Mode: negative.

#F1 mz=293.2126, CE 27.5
s, over 40%: 293.212 [C18H29O3- precursor], 275.202 [C18H27O2- (H2O lost)]
m, 10 to 40%: 263.202 [C17H27O2- (CH2O lost)]
w, up to 10%: 276.206, 236.105, 231.213 [C17H27- (CH2O3 lost)], 221.155 [C14H21O2- (C4H8O lost)], 193.161, 167.108, 59.014 [C2H3O2-]
Ion formula C18H29O3-; adduct and structure open. Class: Fatty Acyls. Estimated probability 1.00.

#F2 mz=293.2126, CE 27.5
s, over 40%: 293.212 [C18H29O3- precursor]
m, 10 to 40%: 113.097 [C7H13O- (C11H16O2 lost)]
w, up to 10%: 275.202 [C18H27O2- (H2O lost)], 236.106, 221.155 [C14H21O2- (C4H8O lost)], 195.139 [C12H19O2- (C6H10O lost)], 183.139 [C11H19O2- (C7H10O lost)], 171.103 [C9H15O3- (C9H14 lost)], 59.014 [C2H3O2-], 57.035 [C3H5O-]
Ion formula C18H29O3-; adduct and structure open. Class: Fatty Acyls. Estimated probability 1.00.

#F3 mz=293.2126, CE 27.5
s, over 40%: 293.212 [C18H29O3- precursor], 83.050 [C5H7O-]
m, 10 to 40%: 99.082 [C6H11O- (C12H18O2 lost)]
w, up to 10%: 275.201 [C18H27O2- (H2O lost)], 191.144 [C13H19O- (C5H10O2 lost)], 155.072 [C8H11O3- (C10H18 lost)], 143.071 [C7H11O3- (C11H18 lost)], 125.061 [C7H9O2- (C11H20O lost)], 81.035 [C5H5O-], 57.035 [C3H5O-]
Ion formula C18H29O3-; adduct and structure open. Class: Fatty Acyls. Estimated probability 1.00.

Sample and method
Organism listed for the study: Clematis chinensis
Instrument: Q Exactive
Project: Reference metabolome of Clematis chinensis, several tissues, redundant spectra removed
